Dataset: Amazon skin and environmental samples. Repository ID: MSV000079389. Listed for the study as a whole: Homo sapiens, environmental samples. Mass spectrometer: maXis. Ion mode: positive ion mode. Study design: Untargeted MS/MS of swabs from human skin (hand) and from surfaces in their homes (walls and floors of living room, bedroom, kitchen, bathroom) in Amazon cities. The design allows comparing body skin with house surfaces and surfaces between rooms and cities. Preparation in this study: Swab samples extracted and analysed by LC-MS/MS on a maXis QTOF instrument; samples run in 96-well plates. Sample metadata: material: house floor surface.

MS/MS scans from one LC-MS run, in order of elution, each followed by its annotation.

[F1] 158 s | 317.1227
167.0690:40% 178.0599:36% 179.0301:28% 181.0833:34% 182.0566:45%[C9H10O4+•] 184.0721:21%[C9H12O4+•] 185.0835:22% 194.0564:100%[C10H10O4+•] 197.0805:77%[C10H13O4+ (C4H8O4 lost)] 198.0874:35%[C10H14O4+•] 209.0805:79%[C11H13O4+ (C3H8O4 lost)] 219.1026:21%[C13H15O3+ (CH6O5 lost)] 227.0892:44% 234.0854:25% 235.0949:26% 251.0936:20% 263.0922:75%[C14H15O5+ (3 H2O lost)] 281.1025:83%[C14H17O6+ (2 H2O lost)]
ID: Ion formula C14H21O8+; adduct and structure open. May be an in-source fragment. (p = 1.00)

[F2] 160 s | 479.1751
115.0378:11% 133.0497:21%[C5H9O4+] 153.0543:13%[C8H9O3+] 167.0683:21% 178.0635:21%[C10H10O3+•] 185.0811:100%[C9H13O4+] 194.0568:38%[C10H10O4+•] 195.0645:18%[C10H11O4+] 197.0796:23%[C10H13O4+] 209.0803:92%[C11H13O4+] 227.0910:54%[C11H15O5+] 228.0944:17% 251.0899:30%[C13H15O5+] 263.0906:21%[C14H15O5+] 281.1010:41%[C14H17O6+ (C6H14O7 lost)] 299.1099:30% 311.1162:13% 317.1226:22%
ID: [M+H]+ of C20H30O13. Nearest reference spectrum Kelampayoside A, COc1cc(OC2OC(COC3OCC(O)(CO)C3O)C(O)C(O)C2O)cc(OC)c1OC; the fit is partial, so an isomer is as likely. Alternative with the same formula: 2-[(3,4,5-trihydroxyoxan-2-yl)oxymethyl]-6-(3,4,5-trimethoxyphenoxy)oxane-3,4,5-triol (COc1cc(OC2OC(COC3OCC(O)C(O)C3O)C(O)C(O)C2O)cc(OC)c1OC).

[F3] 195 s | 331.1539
151.0744:15%[C9H11O2+ (C10H12O3 lost)] 199.0736:37% 211.0748:100%[C14H11O2+ (C5H12O3 lost)] 212.0770:19% 219.0779:14% 223.0762:18% 235.0767:16%[C16H11O2+ (C3H12O3 lost)] 235.1181:14% 237.0907:63%[C16H13O2+ (C3H10O3 lost)] 247.0764:21%[C17H11O2+ (C2H12O3 lost)] 253.0837:39% 253.1173:27% 277.1239:44%[C19H17O2+ (3 H2O lost)] 278.1233:17% 295.1314:43%[C19H19O3+ (2 H2O lost)] 311.1258:27% 312.1280:14% 313.1397:25%
ID: Likely formula C19H22O5 ([M+H]+, ion C19H23O5+). (p = 0.94).
Possible structures for C19H22O5 [M+H]+ (probability): Oc1ccc2cc1-c1cc(ccc1O)CC(O)C(O)CCC(O)C2 0.24 | Oc1ccc2cc1-c1cc(ccc1O)CC(O)C(O)CC(O)CC2 0.09 | something else 0.67

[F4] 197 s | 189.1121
87.0424:11% 93.0703:5%[C7H9+ (C2H8O4 lost)] 97.1004:21%[C7H13+ (C2H4O4 lost)] 107.0857:6%[C8H11+ (CH6O4 lost)] 109.1035:7% 111.0796:5%[C7H11O+ (C2H6O3 lost)] 117.0749:5% 125.0953:31%[C8H13O+ (CH2O2 + H2O lost)] 126.0977:5% 133.0591:5% 135.0790:7% 139.9879:6% 143.1045:7% 153.0889:9% 167.9753:8% 171.1013:70%[C9H15O3+ (H2O lost)] 172.1059:9% 189.1125:100%[precursor]
ID: Ion formula C9H17O4+; adduct and structure open. (p = 1.00).
Possible structures for C9H16O4 [M+H]+ (probability): Azelaic acid, O=C(O)CCCCCCCC(=O)O 0.12 | something else 0.88

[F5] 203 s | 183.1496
156.1384:100%[C9H18NO+ (HCN lost)] 157.1411:8% 183.1495:92%[precursor]
ID: Likely formula C10H18N2O ([M+H]+, ion C10H19N2O+). (p = 0.97)

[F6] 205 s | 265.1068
97.0641:11%[C6H9O+ (C8H8O4 lost)] 109.1013:15%[C8H13+ (C6H4O5 lost)] 117.0678:16% 145.0644:21%[C10H9O+ (C4H8O4 lost)] 151.1138:11% 155.0615:12% 161.1311:16% 172.0981:13% 173.0602:67%[C11H9O2+ (C3H8O3 lost)] 190.0624:39%[C11H10O3+•] 205.0851:100%[C12H13O3+ (C2H4O2 lost)] 205.1320:13% 206.0856:17% 217.0853:73%[C13H13O3+ (CH4O2 lost)] 223.0953:29%[C12H15O4+ (C2H2O lost)] 229.1364:13% 235.0910:16% 247.1757:18%
ID: Ion formula C14H17O5+; adduct and structure open. (p = 0.94)

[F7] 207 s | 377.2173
125.0971:22%[C8H13O+] 158.1142:5% 171.1008:65%[C9H15O3+] 172.1044:7% 179.0701:6%[C10H11O3+ (C8H22O5 lost)] 181.0459:5% 183.1256:5% 189.1116:100%[C9H17O4+ (C9H16O4 lost)] 190.1153:7% 205.1302:33% 248.1400:4% 257.0849:4% 288.1730:4% 291.1641:4% 345.6644:4% 358.2494:4% 359.1689:4% 375.2056:5%
ID: Ion formula C18H33O8+; adduct and structure open. (p = 0.96)

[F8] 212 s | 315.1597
99.0797:10%[C6H11O+] 107.0484:36%[C7H7O+] 133.0643:19%[C9H9O+ (C10H14O3 lost)] 147.0783:10% 177.0955:11% 187.1127:22%[C13H15O+ (C6H8O3 lost)] 199.0744:12%[C13H11O2+ (C6H12O2 lost)] 211.0744:49%[C14H11O2+ (C5H12O2 lost)] 212.0785:24% 223.0745:15% 225.0900:17%[C15H13O2+ (C4H10O2 lost)] 237.0914:20%[C16H13O2+ (C3H10O2 lost)] 238.0944:11% 253.1213:11%[C17H17O2+ (C2H6O2 lost)] 279.1373:100%[C19H19O2+ (2 H2O lost)] 280.1402:23% 297.1484:43%[C19H21O3+ (H2O lost)] 299.1596:9%
ID: Ion formula C19H23O4+; adduct and structure open. (p = 0.99)

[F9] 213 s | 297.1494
107.0488:33%[C7H7O+ (C12H14O2 lost)] 114.0918:30% 131.0504:14% 133.0646:18%[C9H9O+ (C10H12O2 lost)] 181.0654:17%[C13H9O+ (C6H12O2 lost)] 183.0777:17% 199.0751:30%[C13H11O2+ (C6H10O lost)] 211.0737:45% 223.0752:33%[C15H11O2+ (C4H10O lost)] 225.0880:16% 233.1317:13%[C18H17+ (CH2O2 + H2O lost)] 237.0914:71%[C16H13O2+ (C3H8O lost)] 251.1555:13% 261.1284:29%[C19H17O+ (2 H2O lost)] 279.1379:100%[C19H19O2+ (H2O lost)] 280.1411:21% 295.1530:30% 297.1487:64%[precursor]
ID: Ion formula C19H21O3+; adduct and structure open. (p = 0.95).
Possible structures for C19H20O3 [M+H]+ (probability): CC1CC2=C(O1)c1ccc3c(c1C(=O)C2=O)CCCC3(C)C 0.08 | CC1=COC2c3ccc4c(c3C(=O)C(=O)C12)CCCC4(C)C 0.06 | C=CCC1=C(O)c2ccc3c(c2C(=O)C1=O)CCCC3(C)C 0.03 | acerogenin E, O=C1CCCCc2ccc(O)c(c2)-c2cc(ccc2O)CC1 0.03 | something else 0.80

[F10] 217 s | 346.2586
107.0495:5%[C7H7O+] 130.1218:100%[C7H16NO+] 131.1250:13% 137.0601:9%[C8H9O2+] 151.1099:5% 154.1221:7%[C9H16NO+ (C9H20O4 lost)] 155.1063:16%[C9H15O2+ (C9H21NO3 lost)] 170.1500:5% 173.1171:20%[C9H17O3+ (C9H19NO2 lost)] 210.1500:5% 292.2265:4%[C18H30NO2+ (3 H2O lost)] 293.2109:15%[C18H29O3+ (2 H2O + NH3 lost)] 310.2376:6%[C18H32NO3+ (2 H2O lost)] 311.2194:6% 328.2471:55%[C18H34NO4+ (H2O lost)] 329.2499:9% 344.2482:6% 346.2584:87%[precursor]
ID: Likely formula C18H35NO5 ([M+H]+, ion C18H36NO5+). (p = 0.88)

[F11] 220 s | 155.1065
83.0885:11% 87.0424:13% 91.0528:11% 93.0656:8% 95.0495:11%[C6H7O+ (C3H8O lost)] 95.0848:16%[C7H11+ (C2H4O2 lost)] 96.0893:9% 99.0467:15% 107.0800:9% 109.1016:100%[C8H13+ (CH2O2 lost)] 109.1368:8% 112.0849:9% 113.0551:9% 119.0808:9% 137.0928:19% 139.0322:8% 145.0717:13% 155.1072:21%[precursor]
ID: Ion formula C9H15O2+; adduct and structure open. (p = 1.00).
Possible structures for C9H14O2 [M+H]+ (probability): 5-pentyl-3H-furan-2-one, CCCCCC1=CCC(=O)O1 0.12 | (2-Hydroxymethyl-cyclohexyl)-acetic acid lactone, O=C1CC2CCCCC2CO1 0.05 | Boschnialactone, CC1CCC2CC(=O)OCC12 0.04 | something else 0.79

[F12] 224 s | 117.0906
75.0425:9% 81.0666:8% 87.0448:8%[C4H7O2+ (C2H6 lost)] 89.0603:25%[C4H9O2+ (C2H4 lost)] 99.0802:7%[C6H11O+ (H2O lost)] 117.0898:100%[precursor]
ID: Likely formula C6H12O2 ([M+H]+, ion C6H13O2+). Likely class: Fatty Acyls. (p = 0.96).
Possible structures for C6H12O2 [M+H]+ (probability): hexanoate, CCCCCC(=O)O 0.37 | 4-Methylvaleric acid, CC(C)CCC(=O)O 0.07 | 2-Methylvaleric Acid, CCCC(C)C(=O)O 0.04 | 2,2-dimethylbutyric acid, CCC(C)(C)C(=O)O 0.03 | 2-ethylbutyric acid, CCC(CC)C(=O)O 0.03 | something else 0.46

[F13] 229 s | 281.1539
91.0569:9% 99.0458:8% 107.0490:100%[C7H7O+ (C12H14O lost)] 133.0641:22%[C9H9O+ (C10H12O lost)] 145.0638:10%[C10H9O+ (C9H12O lost)] 145.0907:9% 147.0789:18% 149.0248:10% 161.0937:11% 187.1120:39%[C13H15O+ (C6H6O lost)] 188.1132:11% 189.1262:14%[C13H17O+ (C6H4O lost)] 211.0741:10%[C14H11O2+ (C5H10 lost)] 263.2121:13% 264.2109:12% 265.1162:9% 279.1595:14% 281.1538:41%[precursor]
ID: Ion formula C19H21O2+; adduct and structure open. (p = 0.98)

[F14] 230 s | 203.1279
93.0688:4%[C7H9+ (C3H10O4 lost)] 95.0852:4%[C7H11+ (C3H8O4 lost)] 97.0648:8%[C6H9O+ (C4H10O3 lost)] 97.1006:9%[C7H13+ (C3H6O4 lost)] 111.1180:6% 116.0874:4% 117.0684:3% 121.1017:25%[C9H13+ (CH6O4 lost)] 122.1059:5% 127.0782:3% 139.1107:39%[C9H15O+ (CH2O2 + H2O lost)] 140.1142:6% 149.0944:8% 157.1203:4% 178.1221:5% 185.1171:50%[C10H17O3+ (H2O lost)] 190.0668:7% 203.1280:100%[precursor]
ID: Likely formula C10H18O4 ([M+H]+, ion C10H19O4+). (p = 0.95).
Possible structures for C10H18O4 [M+H]+ (probability): Sebacic acid, O=C(O)CCCCCCCCC(=O)O 0.48 | something else 0.52

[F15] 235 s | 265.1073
145.0638:14%[C10H9O+ (C4H8O4 lost)] 151.1096:5% 155.0585:6% 173.0587:52%[C11H9O2+ (C3H8O3 lost)] 174.0625:11% 175.0775:4% 187.0779:8% 190.0622:42%[C11H10O3+•] 191.0661:4% 202.0607:5% 203.0683:9% 205.0863:100%[C12H13O3+ (C2H4O2 lost)] 206.0888:7% 217.0851:25%[C13H13O3+ (CH4O2 lost)] 223.0979:11%[C12H15O4+ (C2H2O lost)] 235.0960:23%[C13H15O4+ (CH2O lost)] 249.1834:6% 265.1051:11%[precursor]
ID: Ion formula C14H17O5+; adduct and structure open. (p = 1.00).
Possible structures for C14H16O5 [M+H]+ (probability): COC(=O)C=CC=Cc1cc(OC)c(O)c(OC)c1 0.13 | something else 0.87

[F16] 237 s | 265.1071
117.0678:5% 145.0632:13% 155.0638:4% 173.0597:36%[C11H9O2+ (C3H8O3 lost)] 174.0636:5% 190.0625:26%[C11H10O3+•] 191.0653:4% 202.0577:4% 203.0703:11%[C12H11O3+ (C2H6O2 lost)] 204.0745:4% 205.0860:100%[C12H13O3+ (C2H4O2 lost)] 206.0884:16% 217.0849:23%[C13H13O3+ (CH4O2 lost)] 223.0970:8%[C12H15O4+ (C2H2O lost)] 235.0962:12%[C13H15O4+ (CH2O lost)] 236.0965:6% 249.1817:5% 265.1068:15%[precursor]
ID: Ion formula C14H17O5+; adduct and structure open. (p = 1.00).
Possible structures for C14H16O5 [M+H]+ (probability): COC(=O)C=CC=Cc1cc(OC)c(O)c(OC)c1 0.13 | something else 0.87

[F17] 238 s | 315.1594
105.0685:5% 107.0486:100%[C7H7O+] 108.0521:8% 133.0644:50%[C9H9O+ (C10H14O3 lost)] 134.0676:6% 147.0438:4% 149.0594:8% 177.0900:10% 191.1055:8% 211.0758:8% 237.0886:6% 277.1214:5% 295.1350:4% 297.1494:17% 298.1545:6%
ID: Tentative: Platyphyllonol (C19H22O4, [M+H]+), O=C(CCc1ccc(O)cc1)CC(O)CCc1ccc(O)cc1, or a close isomer.

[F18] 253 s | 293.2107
91.0532:16%[C7H7+] 107.0851:31%[C8H11+ (C10H18O3 lost)] 109.0993:18% 125.0950:19% 135.1173:10%[C10H15+ (C8H14O3 lost)] 137.0989:10% 152.1086:10% 159.1161:13%[C12H15+ (C6H14O3 lost)] 179.1382:10% 189.1125:20% 251.1080:31% 257.1886:25%[C18H25O+ (2 H2O lost)] 274.2142:11% 275.1998:100%[C18H27O2+ (H2O lost)] 276.2056:35% 277.2184:10% 291.1930:11% 293.2096:52%[precursor]
ID: Ion formula C18H29O3+; adduct and structure open. (p = 1.00)

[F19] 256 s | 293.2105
107.0857:39%[C8H11+ (C10H18O3 lost)] 133.0991:19% 136.1173:10% 137.0950:10% 149.0956:10%[C10H13O+ (C8H16O2 lost)] 149.1322:9%[C11H17+ (C7H12O3 lost)] 151.1129:13% 161.1332:10%[C12H17+ (C6H12O3 lost)] 163.1109:14%[C11H15O+ (C7H14O2 lost)] 251.1067:23% 252.1132:11% 257.1923:10% 258.1953:10% 274.1848:11% 275.1998:100%[C18H27O2+ (H2O lost)] 276.2028:15% 291.1946:11% 293.2095:45%[precursor]
ID: Ion formula C18H29O3+; adduct and structure open. (p = 0.99)

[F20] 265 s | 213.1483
81.0688:17%[C6H9+ (C6H12O3 lost)] 91.0541:9%[C7H7+ (C5H14O3 lost)] 93.0695:25%[C7H9+ (C5H12O3 lost)] 95.0846:27%[C7H11+ (C5H10O3 lost)] 107.0847:11%[C8H11+ (C4H10O3 lost)] 117.0695:10%[C9H9+ (C3H12O3 lost)] 121.0998:14% 123.1148:9% 133.1004:27%[C10H13+ (C2H8O3 lost)] 135.1155:29% 149.1319:72%[C11H17+ (CH2O2 + H2O lost)] 150.1363:9% 159.1173:19%[C12H15+ (3 H2O lost)] 167.1445:9% 177.1266:15%[C12H17O+ (2 H2O lost)] 195.1377:100%[C12H19O2+ (H2O lost)] 196.1403:14% 213.1463:39%[precursor]
ID: Ion formula C12H21O3+; adduct and structure open. (p = 1.00)

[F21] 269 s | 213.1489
81.0695:31%[C6H9+ (C6H12O3 lost)] 83.0848:19%[C6H11+ (C6H10O3 lost)] 93.0711:15% 95.0854:45%[C7H11+ (C5H10O3 lost)] 107.0866:22%[C8H11+ (C4H10O3 lost)] 111.0787:16% 123.1154:14% 133.1005:52%[C10H13+ (C2H8O3 lost)] 135.0827:17% 135.1174:26%[C10H15+ (C2H6O3 lost)] 149.1315:47%[C11H17+ (CH2O2 + H2O lost)] 150.1335:20% 159.1160:23%[C12H15+ (3 H2O lost)] 167.1396:21% 177.1283:34%[C12H17O+ (2 H2O lost)] 188.1082:13% 195.1381:100%[C12H19O2+ (H2O lost)] 213.1468:41%[precursor]
ID: Ion formula C12H21O3+; adduct and structure open. (p = 0.99)

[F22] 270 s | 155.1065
79.0548:8%[C6H7+ (C3H8O2 lost)] 83.0856:10%[C6H11+ (C3H4O2 lost)] 85.0287:5%[C4H5O2+ (C5H10 lost)] 85.0617:5% 91.0532:5%[C7H7+ (C2H8O2 lost)] 93.0683:10% 95.0845:13% 107.0862:4%[C8H11+ (CH4O2 lost)] 109.1005:100%[C8H13+ (CH2O2 lost)] 110.1034:6% 111.0804:6%[C7H11O+ (C2H4O lost)] 113.0954:6%[C7H13O+ (C2H2O lost)] 119.0854:6%[C9H11+ (2 H2O lost)] 127.1097:9% 137.0976:14% 140.0656:5% 143.0649:6% 155.1058:14%[precursor]
ID: Likely formula C9H14O2 ([M+H]+, ion C9H15O2+). (p = 0.91).
Possible structures for C9H14O2 [M+H]+ (probability): 2-nonen-4-olide, CCCCCC1C=CC(=O)O1 0.24 | 2-butan-2-yl-2,3-dihydropyran-6-one, CCC(C)C1CC=CC(=O)O1 0.05 | 2-butyl-3-methyl-2H-furan-5-one, CCCCC1OC(=O)C=C1C 0.03 | something else 0.68

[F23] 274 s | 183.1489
82.0631:8% 85.0690:10% 95.0863:12%[C7H11+ (C3H8N2O lost)] 96.0425:8% 99.0440:10% 110.1004:9% 111.1171:17%[C8H15+ (C2H4N2O lost)] 131.9743:9% 138.0423:9% 138.1250:21% 147.1093:8% 149.0943:8% 151.0708:10% 156.1383:100%[C9H18NO+ (HCN lost)] 157.1427:19% 164.0776:12% 165.1377:19%[C10H17N2+ (H2O lost)] 183.1485:73%[precursor]
ID: Likely formula C10H18N2O ([M+H]+, ion C10H19N2O+). (p = 0.91)

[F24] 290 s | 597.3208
107.0485:11%[C7H7O+] 117.0697:5%[C9H9+] 133.0656:9%[C9H9O+] 147.0792:3% 163.0728:3% 187.1108:4%[C13H15O+] 197.0594:4%[C13H9O2+] 199.0775:6% 211.0750:19%[C14H11O2+] 212.0777:6% 213.0905:4%[C14H13O2+] 225.0905:9%[C15H13O2+] 239.1029:5% 263.1407:3% 281.1536:100%[C19H21O2+] 282.1561:22%
ID: Ion formula C38H45O6+; adduct and structure open. (p = 0.96)

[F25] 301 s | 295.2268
99.0794:10%[C6H11O+ (C12H20O2 lost)] 109.1009:7%[C8H13+ (C10H18O3 lost)] 111.0790:7% 137.0956:7%[C9H13O+ (C9H18O2 lost)] 147.1121:7% 151.1105:19% 157.0865:12%[C8H13O3+ (C10H18 lost)] 161.1327:9%[C12H17+ (C6H14O3 lost)] 179.1428:8%[C12H19O+ (C6H12O2 lost)] 189.1116:7% 231.2097:9%[C17H27+ (CH2O2 + H2O lost)] 241.1931:7% 259.2037:16% 260.2109:7% 277.2164:100%[C18H29O2+ (H2O lost)] 278.2185:19% 279.2293:9% 295.2275:33%[precursor]
ID: Ion formula C18H31O3+; adduct and structure open. (p = 1.00)

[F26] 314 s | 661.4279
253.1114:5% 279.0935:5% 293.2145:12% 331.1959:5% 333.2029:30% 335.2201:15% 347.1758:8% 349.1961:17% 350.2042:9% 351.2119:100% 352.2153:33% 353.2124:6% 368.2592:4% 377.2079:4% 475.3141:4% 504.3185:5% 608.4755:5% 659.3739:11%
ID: Not annotated.

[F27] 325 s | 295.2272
93.0692:11%[C7H9+] 95.0843:16% 97.1007:11%[C7H13+ (C11H18O3 lost)] 107.0852:10%[C8H11+ (C10H20O3 lost)] 109.1006:21%[C8H13+ (C10H18O3 lost)] 121.1002:11%[C9H13+ (C9H18O3 lost)] 123.1160:14%[C9H15+ (C9H16O3 lost)] 125.0957:19%[C8H13O+ (C10H18O2 lost)] 133.1001:9% 149.1313:10% 151.1100:10% 155.1058:18%[C9H15O2+ (C9H16O lost)] 161.1310:9% 171.1012:18%[C9H15O3+ (C9H16 lost)] 189.1118:26% 277.2158:100%[C18H29O2+ (H2O lost)] 278.2206:16% 295.2271:44%[precursor]
ID: Ion formula C18H31O3+; adduct and structure open. (p = 1.00)

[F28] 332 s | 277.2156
91.0530:7% 93.0697:7%[C7H9+ (C11H20O2 lost)] 95.0852:5%[C7H11+ (C11H18O2 lost)] 97.1008:5%[C7H13+ (C11H16O2 lost)] 107.0847:10%[C8H11+ (C10H18O2 lost)] 109.1007:4%[C8H13+ (C10H16O2 lost)] 119.0840:6% 121.1006:6%[C9H13+ (C9H16O2 lost)] 123.1158:4%[C9H15+ (C9H14O2 lost)] 135.1163:10%[C10H15+ (C8H14O2 lost)] 147.1131:5% 149.1298:9% 161.1312:7% 179.1414:4% 231.2065:6% 249.2228:6%[C17H29O+ (CO lost)] 259.2050:13%[C18H27O+ (H2O lost)] 277.2169:100%[precursor]
ID: Ion formula C18H29O2+; adduct and structure open. (p = 0.99)

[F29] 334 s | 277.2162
91.0520:4% 93.0697:7%[C7H9+ (C11H20O2 lost)] 95.0846:5%[C7H11+ (C11H18O2 lost)] 107.0845:5%[C8H11+ (C10H18O2 lost)] 109.0999:7% 119.0837:4% 121.1004:8%[C9H13+ (C9H16O2 lost)] 133.1006:4%[C10H13+ (C8H16O2 lost)] 135.1157:7% 137.0967:3%[C9H13O+ (C9H16O lost)] 147.1143:4% 221.1530:5%[C14H21O2+ (C4H8 lost)] 241.1965:5%[C18H25+ (2 H2O lost)] 249.2184:4% 259.2049:10%[C18H27O+ (H2O lost)] 260.2089:3% 261.2210:4% 277.2170:100%[precursor]
ID: Ion formula C18H29O2+; adduct and structure open. (p = 1.00)
